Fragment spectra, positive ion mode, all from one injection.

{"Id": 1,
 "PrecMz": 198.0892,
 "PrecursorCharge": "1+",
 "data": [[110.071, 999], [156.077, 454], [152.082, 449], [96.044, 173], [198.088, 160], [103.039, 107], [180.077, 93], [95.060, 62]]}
Likely formula C8H11N3O3 ([M+H]+, ion C8H12N3O3+). Estimated probability 0.91. Retention 0.6 min.
Assigned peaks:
- 95.060 C5H7N2+
- 96.044 C5H6NO+
- 103.039 C4H7O3+ (loss of C4H5N3)
- 110.071 C5H8N3+ (loss of C3H4O3)
- 152.082 C7H10N3O+ (loss of CH2O2)
- 156.077 C6H10N3O2+ (loss of C2H2O)
- 180.077 C8H10N3O2+ (loss of H2O)
- 198.088 precursor

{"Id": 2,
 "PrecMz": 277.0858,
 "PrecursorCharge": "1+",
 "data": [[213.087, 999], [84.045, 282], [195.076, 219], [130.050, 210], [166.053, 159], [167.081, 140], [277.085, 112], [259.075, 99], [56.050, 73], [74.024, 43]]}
Composition C10H17N2O5S+; not identified further. Estimated probability 1.00. Retention 0.9 min.
Assigned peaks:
- 56.050 C3H6N+
- 74.024 C2H4NO2+
- 84.045 C4H6NO+
- 130.050 C5H8NO3+
- 166.053 C5H12NO3S+
- 167.081 C8H11N2O2+
- 195.076 C9H11N2O3+ (loss of CH6O2S)
- 213.087 C9H13N2O4+ (loss of CH4OS)
- 259.075 C10H15N2O4S+ (loss of H2O)
- 277.085 precursor

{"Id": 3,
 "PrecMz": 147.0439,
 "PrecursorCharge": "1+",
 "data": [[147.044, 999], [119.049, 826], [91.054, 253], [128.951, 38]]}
Composition C9H7O2+; not identified further. Estimated probability 1.00. Retention 4.4 min.
Assigned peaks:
- 91.054 C7H7+ (loss of C2O2)
- 119.049 C8H7O+ (loss of CO)
- 147.044 precursor

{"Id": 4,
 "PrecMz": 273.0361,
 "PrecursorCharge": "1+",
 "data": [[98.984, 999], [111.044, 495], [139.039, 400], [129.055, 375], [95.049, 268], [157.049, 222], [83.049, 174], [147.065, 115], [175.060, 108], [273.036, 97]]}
Composition C7H14O9P+; not identified further. Estimated probability 0.99. Retention 0.8 min.
Assigned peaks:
- 83.049 C5H7O+
- 95.049 C6H7O+
- 98.984 H4O4P+
- 111.044 C6H7O2+
- 129.055 C6H9O3+
- 139.039 C7H7O3+
- 147.065 C6H11O4+
- 175.060 C7H11O5+ (loss of H3PO4)
- 273.036 precursor

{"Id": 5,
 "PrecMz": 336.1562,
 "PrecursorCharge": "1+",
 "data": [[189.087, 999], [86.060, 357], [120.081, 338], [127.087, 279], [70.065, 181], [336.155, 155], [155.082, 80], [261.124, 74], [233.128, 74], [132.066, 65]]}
Likely formula C16H21N3O5 ([M+H]+, ion C16H22N3O5+). Likely class: Carboxylic acids and derivatives. Estimated probability 0.97. Retention 1.2 min.
Assigned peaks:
- 70.065 C4H8N+
- 86.060 C4H8NO+
- 120.081 C8H10N+
- 127.087 C6H11N2O+
- 132.066 C5H10NO3+
- 155.082 C7H11N2O2+
- 189.087 C7H13N2O4+
- 233.128 C13H17N2O2+
- 261.124 C14H17N2O3+ (loss of C2H5NO2)
- 336.155 precursor
Candidates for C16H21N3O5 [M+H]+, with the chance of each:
- NC(Cc1ccccc1)C(=O)N1CC(O)CC1C(=O)NCC(=O)O (in silico) (22%)
- none of these (78%)

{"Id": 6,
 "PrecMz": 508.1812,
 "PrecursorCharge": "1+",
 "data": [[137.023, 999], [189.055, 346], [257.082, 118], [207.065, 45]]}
No annotation. Retention 4.3 min.

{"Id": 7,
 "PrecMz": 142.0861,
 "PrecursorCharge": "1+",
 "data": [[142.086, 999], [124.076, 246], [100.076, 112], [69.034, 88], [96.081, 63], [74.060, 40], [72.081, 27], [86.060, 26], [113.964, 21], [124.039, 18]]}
Composition C7H12NO2+; not identified further. Estimated probability 0.99. Retention 1.2 min.
Assigned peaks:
- 69.034 C4H5O+ (loss of C3H7NO)
- 72.081 C4H10N+ (loss of C3H2O2)
- 74.060 C3H8NO+ (loss of C4H4O)
- 86.060 C4H8NO+ (loss of C3H4O)
- 96.081 C6H10N+ (loss of CH2O2)
- 100.076 C5H10NO+ (loss of C2H2O)
- 124.076 C7H10NO+ (loss of H2O)
- 142.086 precursor

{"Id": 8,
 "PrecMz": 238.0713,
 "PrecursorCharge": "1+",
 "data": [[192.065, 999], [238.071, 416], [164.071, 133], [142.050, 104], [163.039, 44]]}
Likely formula C11H11NO5 ([M+H]+, ion C11H12NO5+). Likely class: Carboxylic acids and derivatives. Estimated probability 0.72. Retention 1.8 min.
Assigned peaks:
- 142.050 C6H8NO3+ (loss of C5H4O2)
- 163.039 C9H7O3+ (loss of C2H5NO2)
- 164.071 C9H10NO2+ (loss of C2H2O3)
- 192.065 C10H10NO3+ (loss of CH2O2)
- 238.071 precursor
Candidates, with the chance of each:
- O=C(CN1C(=O)CCC1C(=O)O)c1ccco1 as [M+H]+ (22%)
- 2-[[2-(furan-2-yl)-2-oxoethyl]amino]pentanedioic acid, O=C(O)CCC(NCC(=O)c1ccco1)C(=O)O as [M+H-H2O]+ (11%)
- none of these (67%)

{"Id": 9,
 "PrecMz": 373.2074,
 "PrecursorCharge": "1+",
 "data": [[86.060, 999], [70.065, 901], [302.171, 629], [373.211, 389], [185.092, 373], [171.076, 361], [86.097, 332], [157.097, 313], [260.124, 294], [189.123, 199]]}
Likely formula C16H28N4O6 ([M+H]+, ion C16H29N4O6+). Estimated probability 0.95. Retention 0.7 min.
Assigned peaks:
- 70.065 C4H8N+
- 86.060 C4H8NO+
- 86.097 C5H12N+
- 157.097 C7H13N2O2+
- 171.076 C7H11N2O3+
- 185.092 C8H13N2O3+
- 189.123 C8H17N2O3+
- 260.124 C10H18N3O5+
- 302.171 C13H24N3O5+ (loss of C3H5NO)
- 373.211 precursor

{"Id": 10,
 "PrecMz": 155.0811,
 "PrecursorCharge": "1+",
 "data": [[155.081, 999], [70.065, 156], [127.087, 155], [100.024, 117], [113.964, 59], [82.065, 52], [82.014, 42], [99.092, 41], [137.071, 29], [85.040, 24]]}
Composition C7H11N2O2+; not identified further. Likely class: Carboxylic acids and derivatives. Possibly formed in the source. Estimated probability 1.00. Retention 0.7 min.
Assigned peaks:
- 70.065 C4H8N+ (loss of C3H3NO2)
- 82.065 C5H8N+ (loss of C2H3NO2)
- 85.040 C3H5N2O+ (loss of C4H6O)
- 99.092 C5H11N2+ (loss of C2O2)
- 127.087 C6H11N2O+ (loss of CO)
- 137.071 C7H9N2O+ (loss of H2O)
- 155.081 precursor

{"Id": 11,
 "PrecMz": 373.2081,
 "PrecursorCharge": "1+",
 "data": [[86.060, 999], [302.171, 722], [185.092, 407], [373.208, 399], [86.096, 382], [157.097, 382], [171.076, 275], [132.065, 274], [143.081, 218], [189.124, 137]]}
Likely formula C16H28N4O6 ([M+H]+, ion C16H29N4O6+). Estimated probability 0.99. Retention 1.3 min.
Assigned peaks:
- 86.060 C4H8NO+
- 86.096 C5H12N+
- 132.065 C5H10NO3+
- 143.081 C6H11N2O2+
- 157.097 C7H13N2O2+
- 171.076 C7H11N2O3+
- 185.092 C8H13N2O3+
- 189.124 C8H17N2O3+
- 302.171 C13H24N3O5+ (loss of C3H5NO)
- 373.208 precursor
Candidates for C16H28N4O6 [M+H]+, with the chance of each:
- CC(C)CC(NC(=O)CNC(=O)C1CC(O)CN1C(=O)C(C)N)C(=O)O (in silico) (9%)
- CCC(C)C(NC(=O)CNC(=O)C1CC(O)CN1C(=O)C(C)N)C(=O)O (in silico) (3%)
- none of these (88%)

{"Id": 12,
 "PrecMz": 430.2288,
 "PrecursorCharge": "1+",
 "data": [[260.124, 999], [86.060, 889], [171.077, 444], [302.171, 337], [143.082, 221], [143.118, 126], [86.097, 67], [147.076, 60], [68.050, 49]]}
Likely formula C18H31N5O7 ([M+H]+, ion C18H32N5O7+). Likely class: Carboxylic acids and derivatives. Estimated probability 1.00. Retention 1.4 min.
Assigned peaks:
- 68.050 C4H6N+
- 86.060 C4H8NO+
- 86.097 C5H12N+
- 143.082 C6H11N2O2+
- 143.118 C7H15N2O+
- 147.076 C5H11N2O3+
- 171.077 C7H11N2O3+
- 260.124 C10H18N3O5+
- 302.171 C13H24N3O5+
Candidates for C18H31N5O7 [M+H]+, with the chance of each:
- CC(C)CC(NC(=O)CN)C(=O)N1CC(O)CC1C(=O)NCC(=O)NC(C)C(=O)O (in silico) (8%)
- CCC(C)C(NC(=O)CN)C(=O)N1CC(O)CC1C(=O)NCC(=O)NC(C)C(=O)O (in silico) (3%)
- none of these (89%)

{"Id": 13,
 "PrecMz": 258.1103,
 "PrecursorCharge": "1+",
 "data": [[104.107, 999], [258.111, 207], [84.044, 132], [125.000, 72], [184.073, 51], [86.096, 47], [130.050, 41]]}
Glycero-3-phosphocholine, C8H20NO6P, [M+H]+, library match (level 2). SMILES C(COP(=O)([O-])OCC(O)CO)[N+](C)(C)C. Retention 0.7 min.
Assigned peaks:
- 86.096 C5H12N+
- 104.107 C5H14NO+
- 125.000 C2H6O4P+
- 184.073 C5H15NO4P+ (loss of C3H6O2)
- 258.111 precursor

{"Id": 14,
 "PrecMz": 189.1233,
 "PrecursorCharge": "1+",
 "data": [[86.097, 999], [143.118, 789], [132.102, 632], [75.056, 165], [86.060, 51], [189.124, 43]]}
Likely formula C8H16N2O3 ([M+H]+, ion C8H17N2O3+). Estimated probability 0.97. Retention 1.0 min.
Assigned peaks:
- 75.056 C2H7N2O+
- 86.060 C4H8NO+
- 86.097 C5H12N+
- 132.102 C6H14NO2+ (loss of C2H3NO)
- 143.118 C7H15N2O+ (loss of CH2O2)
- 189.124 precursor
Candidates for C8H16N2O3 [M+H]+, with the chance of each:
- Gly-Ile, CCC(C)C(NC(=O)CN)C(=O)O (15%)
- Gly-Leu, CC(C)CC(NC(=O)CN)C(=O)O (12%)
- none of these (73%)

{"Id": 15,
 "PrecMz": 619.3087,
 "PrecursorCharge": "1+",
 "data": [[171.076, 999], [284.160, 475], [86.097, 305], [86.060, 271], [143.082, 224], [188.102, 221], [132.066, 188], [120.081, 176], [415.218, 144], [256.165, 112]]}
Likely formula C29H42N6O9 ([M+H]+, ion C29H43N6O9+). Likely class: Carboxylic acids and derivatives. Estimated probability 1.00. Retention 4.9 min.
Assigned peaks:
- 86.060 C4H8NO+
- 86.097 C5H12N+
- 120.081 C8H10N+
- 132.066 C5H10NO3+
- 143.082 C6H11N2O2+
- 171.076 C7H11N2O3+
- 188.102 C7H14N3O3+
- 256.165 C12H22N3O3+
- 284.160 C13H22N3O4+
- 415.218 C18H31N4O7+
Candidates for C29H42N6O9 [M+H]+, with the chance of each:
- CC(C)CC(NC(=O)CNC(=O)C1CC(O)CN1C(=O)C(Cc1ccccc1)NC(=O)CN)C(=O)N1CC(O)CC1C(=O)O (in silico) (12%)
- CCC(C)C(NC(=O)CNC(=O)C1CC(O)CN1C(=O)C(Cc1ccccc1)NC(=O)CN)C(=O)N1CC(O)CC1C(=O)O (in silico) (3%)
- none of these (85%)

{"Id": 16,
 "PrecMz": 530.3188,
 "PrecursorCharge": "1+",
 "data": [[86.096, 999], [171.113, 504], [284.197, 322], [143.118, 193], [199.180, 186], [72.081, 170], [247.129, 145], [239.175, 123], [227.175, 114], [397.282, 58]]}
Likely formula C24H43N5O8 ([M+H]+, ion C24H44N5O8+). Estimated probability 0.97. Retention 4.4 min.
Assigned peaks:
- 72.081 C4H10N+
- 86.096 C5H12N+
- 143.118 C7H15N2O+
- 171.113 C8H15N2O2+
- 199.180 C11H23N2O+
- 227.175 C12H23N2O2+
- 239.175 C13H23N2O2+
- 247.129 C10H19N2O5+
- 284.197 C14H26N3O3+
- 397.282 C20H37N4O4+

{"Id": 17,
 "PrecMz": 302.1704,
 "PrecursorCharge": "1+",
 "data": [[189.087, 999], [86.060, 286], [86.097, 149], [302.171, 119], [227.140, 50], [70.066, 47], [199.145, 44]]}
Likely formula C13H23N3O5 ([M+H]+, ion C13H24N3O5+). Estimated probability 0.99. Retention 0.9 min.
Assigned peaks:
- 70.066 C4H8N+
- 86.060 C4H8NO+
- 86.097 C5H12N+
- 189.087 C7H13N2O4+
- 199.145 C10H19N2O2+
- 227.140 C11H19N2O3+ (loss of C2H5NO2)
- 302.171 precursor
Candidates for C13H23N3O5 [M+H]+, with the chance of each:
- CC(C)CC(N)C(=O)N1CC(O)CC1C(=O)NCC(=O)O (in silico) (9%)
- CCC(C)C(N)C(=O)N1CC(O)CC1C(=O)NCC(=O)O (in silico) (6%)
- none of these (85%)

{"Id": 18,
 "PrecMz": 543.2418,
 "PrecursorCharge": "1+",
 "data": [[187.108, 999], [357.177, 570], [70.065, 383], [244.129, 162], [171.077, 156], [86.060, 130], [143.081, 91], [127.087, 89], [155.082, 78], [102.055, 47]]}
Likely formula C22H34N6O10 ([M+H]+, ion C22H35N6O10+). Estimated probability 0.92. Retention 0.9 min.
Assigned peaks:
- 70.065 C4H8N+
- 86.060 C4H8NO+
- 102.055 C4H8NO2+
- 127.087 C6H11N2O+
- 143.081 C6H11N2O2+
- 155.082 C7H11N2O2+
- 171.077 C7H11N2O3+
- 187.108 C8H15N2O3+
- 244.129 C10H18N3O4+
Candidates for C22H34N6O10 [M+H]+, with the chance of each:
- CC(NC(=O)C1CCCN1C(=O)CNC(=O)C1CC(O)CN1C(=O)C(CCC(=O)O)NC(=O)CN)C(=O)O (in silico) (19%)
- none of these (81%)

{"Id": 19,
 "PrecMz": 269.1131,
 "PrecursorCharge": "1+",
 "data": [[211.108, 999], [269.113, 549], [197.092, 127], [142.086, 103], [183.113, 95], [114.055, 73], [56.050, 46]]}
Likely formula C12H16N2O5 ([M+H]+, ion C12H17N2O5+). Estimated probability 0.90. Retention 1.2 min.
Assigned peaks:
- 56.050 C3H6N+
- 114.055 C5H8NO2+
- 142.086 C7H12NO2+
- 183.113 C9H15N2O2+ (loss of C3H2O3)
- 197.092 C9H13N2O3+ (loss of C3H4O2)
- 211.108 C10H15N2O3+ (loss of C2H2O2)
- 269.113 precursor

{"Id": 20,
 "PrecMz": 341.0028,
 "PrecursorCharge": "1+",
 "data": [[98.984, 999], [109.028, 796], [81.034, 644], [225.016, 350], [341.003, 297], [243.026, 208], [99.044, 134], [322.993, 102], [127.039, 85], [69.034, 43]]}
Likely formula C6H14O12P2 ([M+H]+, ion C6H15O12P2+). Estimated probability 0.98. Retention 0.8 min.
Assigned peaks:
- 69.034 C4H5O+
- 81.034 C5H5O+
- 98.984 H4O4P+
- 99.044 C5H7O2+
- 109.028 C6H5O2+
- 127.039 C6H7O3+
- 243.026 C6H12O8P+ (loss of H3PO4)
- 322.993 C6H13O11P2+ (loss of H2O)
- 341.003 precursor
Candidates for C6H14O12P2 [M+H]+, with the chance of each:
- 1,6-di-O-phosphono-fructose, O=C(COP(=O)(O)O)C(O)C(O)C(O)COP(=O)(O)O (16%)
- Fosfructose, O=P(O)(O)OCC1OC(O)(COP(=O)(O)O)C(O)C1O (14%)
- 1D-Myo-inositol 1,3-bisphosphate, O=P(O)(O)OC1C(O)C(O)C(O)C(OP(=O)(O)O)C1O (9%)
- Glucose-1,6-diphosphate, O=P(O)(O)OCC1OC(OP(=O)(O)O)C(O)C(O)C1O (7%)
- O=P(O)(O)OCC1OC(O)C(OP(=O)(O)O)C(O)C1O (in silico) (4%)
- none of these (50%)

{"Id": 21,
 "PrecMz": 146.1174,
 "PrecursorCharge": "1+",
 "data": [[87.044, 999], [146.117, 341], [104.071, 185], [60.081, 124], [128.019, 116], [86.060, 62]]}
Composition C7H16NO2+; not identified further. Estimated probability 1.00. Retention 0.6 min.
Assigned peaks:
- 60.081 C3H10N+ (loss of C4H6O2)
- 86.060 C4H8NO+ (loss of C3H8O)
- 87.044 C4H7O2+ (loss of C3H9N)
- 104.071 C4H10NO2+ (loss of C3H6)
- 146.117 precursor

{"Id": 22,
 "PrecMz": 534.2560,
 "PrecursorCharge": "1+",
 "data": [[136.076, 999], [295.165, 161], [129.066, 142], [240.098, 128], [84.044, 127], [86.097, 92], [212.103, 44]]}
Likely formula C25H35N5O8 ([M+H]+, ion C25H36N5O8+). Likely class: Polypeptides. Estimated probability 0.99. Retention 5.1 min.
Assigned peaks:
- 84.044 C4H6NO+
- 86.097 C5H12N+
- 129.066 C5H9N2O2+
- 136.076 C8H10NO+
- 212.103 C9H14N3O3+
- 240.098 C10H14N3O4+
- 295.165 C15H23N2O4+
Candidates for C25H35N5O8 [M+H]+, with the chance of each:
- CC(C)CC(NC(=O)C(Cc1ccc(O)cc1)NC(=O)C(CCC(N)=O)NC(=O)C1CCC(=O)N1)C(=O)O (in silico) (10%)
- CCC(C)C(NC(=O)C(Cc1ccc(O)cc1)NC(=O)C(CCC(N)=O)NC(=O)C1CCC(=O)N1)C(=O)O (in silico) (3%)
- none of these (87%)

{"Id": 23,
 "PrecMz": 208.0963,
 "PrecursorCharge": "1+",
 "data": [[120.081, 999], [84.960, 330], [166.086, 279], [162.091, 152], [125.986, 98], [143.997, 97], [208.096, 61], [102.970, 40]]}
[M+H]+ of N-acetylphenylalanine (C11H13NO3); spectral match. c1cccc(CC(NC(C)=O)C(=O)O)c1. Retention 4.7 min.
Assigned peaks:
- 120.081 C8H10N+ phenylalanine immonium
- 162.091 C10H12NO+ (loss of CH2O2)
- 166.086 C9H12NO2+ (loss of C2H2O)
- 208.096 precursor

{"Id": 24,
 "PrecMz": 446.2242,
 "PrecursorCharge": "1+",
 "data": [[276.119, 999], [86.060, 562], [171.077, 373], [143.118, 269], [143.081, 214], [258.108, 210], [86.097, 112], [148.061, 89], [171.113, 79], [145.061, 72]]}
Likely formula C18H31N5O8 ([M+H]+, ion C18H32N5O8+). Estimated probability 0.99. Retention 1.2 min.
Assigned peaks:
- 86.060 C4H8NO+
- 86.097 C5H12N+
- 143.081 C6H11N2O2+
- 143.118 C7H15N2O+
- 145.061 C5H9N2O3+
- 171.077 C7H11N2O3+
- 171.113 C8H15N2O2+
- 258.108 C10H16N3O5+
- 276.119 C10H18N3O6+
Candidates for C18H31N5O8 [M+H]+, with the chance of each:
- CC(C)CC(NC(=O)CN)C(=O)N1CC(O)CC1C(=O)NCC(=O)NC(CO)C(=O)O (in silico) (7%)
- CCC(C)C(NC(=O)CN)C(=O)N1CC(O)CC1C(=O)NCC(=O)NC(CO)C(=O)O (in silico) (4%)
- none of these (89%)

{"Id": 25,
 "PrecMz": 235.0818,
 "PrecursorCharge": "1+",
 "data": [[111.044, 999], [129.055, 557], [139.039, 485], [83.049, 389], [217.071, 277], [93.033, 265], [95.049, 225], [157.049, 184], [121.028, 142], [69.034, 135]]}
Likely formula C9H14O7 ([M+H]+, ion C9H15O7+). Likely class: Organooxygen compounds. Estimated probability 0.99. Retention 0.9 min.
Assigned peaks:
- 69.034 C4H5O+
- 83.049 C5H7O+
- 93.033 C6H5O+
- 95.049 C6H7O+
- 111.044 C6H7O2+
- 121.028 C7H5O2+
- 129.055 C6H9O3+
- 139.039 C7H7O3+ (loss of C2H8O4)
- 157.049 C7H9O4+ (loss of C2H6O3)
- 217.071 C9H13O6+ (loss of H2O)
Candidates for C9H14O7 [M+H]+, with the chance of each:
- 3-acetyloxy-1,4,5-trihydroxycyclohexane-1-carboxylic acid, CC(=O)OC1CC(O)(C(=O)O)CC(O)C1O (in silico) (11%)
- none of these (89%)

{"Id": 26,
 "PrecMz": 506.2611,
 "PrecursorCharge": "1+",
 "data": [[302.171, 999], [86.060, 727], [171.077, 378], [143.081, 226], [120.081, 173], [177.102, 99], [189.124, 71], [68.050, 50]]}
Likely formula C24H35N5O7 ([M+H]+, ion C24H36N5O7+). Estimated probability 0.99. Retention 4.9 min.
Assigned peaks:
- 68.050 C4H6N+
- 86.060 C4H8NO+
- 120.081 C8H10N+
- 143.081 C6H11N2O2+
- 171.077 C7H11N2O3+
- 177.102 C10H13N2O+
- 189.124 C8H17N2O3+
- 302.171 C13H24N3O5+

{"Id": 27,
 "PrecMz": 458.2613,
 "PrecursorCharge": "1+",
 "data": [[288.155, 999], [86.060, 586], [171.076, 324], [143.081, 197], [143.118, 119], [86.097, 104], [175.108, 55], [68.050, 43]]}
Likely formula C20H35N5O7 ([M+H]+, ion C20H36N5O7+). Estimated probability 1.00. Retention 3.6 min.
Assigned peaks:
- 68.050 C4H6N+
- 86.060 C4H8NO+
- 86.097 C5H12N+
- 143.081 C6H11N2O2+
- 143.118 C7H15N2O+
- 171.076 C7H11N2O3+
- 175.108 C7H15N2O3+
- 288.155 C12H22N3O5+

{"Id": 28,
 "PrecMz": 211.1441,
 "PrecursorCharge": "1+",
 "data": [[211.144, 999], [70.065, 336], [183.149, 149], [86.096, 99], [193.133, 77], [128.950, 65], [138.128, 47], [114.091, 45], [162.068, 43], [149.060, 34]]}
Formula C11H18N2O2, ion [M+H]+. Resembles Cyclo(proline-leucine) (CC(C)CC1NC(=O)C2CCCN2C1=O) but not peak for peak; possibly an isomer. Retention 3.8 min.
Assigned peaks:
- 70.065 C4H8N+
- 86.096 C5H12N+
- 114.091 C6H12NO+ (loss of C5H7NO)
- 138.128 C9H16N+ (loss of C2H3NO2)
- 183.149 C10H19N2O+ (loss of CO)
- 211.144 precursor

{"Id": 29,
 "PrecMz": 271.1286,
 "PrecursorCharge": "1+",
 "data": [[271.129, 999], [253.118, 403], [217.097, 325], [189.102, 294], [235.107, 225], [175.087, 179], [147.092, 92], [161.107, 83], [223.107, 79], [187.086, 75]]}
Likely formula C12H18N2O5 ([M+H]+, ion C12H19N2O5+). Likely class: Diazines. Estimated probability 0.98. Retention 1.1 min.
Assigned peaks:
- 147.092 C9H11N2+
- 161.107 C10H13N2+
- 175.087 C10H11N2O+ (loss of C2H8O4)
- 187.086 C11H11N2O+ (loss of CH8O4)
- 189.102 C11H13N2O+ (loss of CH6O4)
- 217.097 C12H13N2O2+ (loss of 3 H2O)
- 223.107 C11H15N2O3+ (loss of CH4O2)
- 235.107 C12H15N2O3+ (loss of 2 H2O)
- 253.118 C12H17N2O4+ (loss of H2O)
- 271.129 precursor
Candidates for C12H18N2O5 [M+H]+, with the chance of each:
- OCC(O)C=Cc1cnc(CC(O)C(O)CO)cn1 (27%)
- none of these (73%)

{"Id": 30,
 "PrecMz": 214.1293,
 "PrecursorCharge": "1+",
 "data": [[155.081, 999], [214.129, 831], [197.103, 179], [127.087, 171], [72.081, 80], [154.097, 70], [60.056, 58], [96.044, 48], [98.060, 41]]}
Likely formula C8H15N5O2 ([M+H]+, ion C8H16N5O2+). Estimated probability 0.98. Retention 0.6 min.
Assigned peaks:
- 72.081 C4H10N+
- 96.044 C5H6NO+
- 98.060 C5H8NO+
- 127.087 C6H11N2O+ (loss of C2H5N3O)
- 154.097 C7H12N3O+ (loss of CH4N2O)
- 155.081 C7H11N2O2+ (loss of CH5N3)
- 197.103 C8H13N4O2+ (loss of NH3)
- 214.129 precursor
Candidates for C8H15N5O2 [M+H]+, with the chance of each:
- 2-[3-[(2S)-3,6-dioxopiperazin-2-yl]propyl]guanidine, NC(N)=NCCCC1NC(=O)CNC1=O (40%)
- CNC(=O)C(CCCN=C(N)N)N=C=O (7%)
- none of these (53%)

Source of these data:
Organism or sample type: Paenibacillus alvei
Instrument: Q Exactive
Treatment: inoculated with Paenibacillus
Method: C18 positive mode Q Exactive
Extract: methanol-water 1:1
Material: spent coffee grounds
Time: 2 days
Study: Paenibacillus in spent coffee grounds
Repository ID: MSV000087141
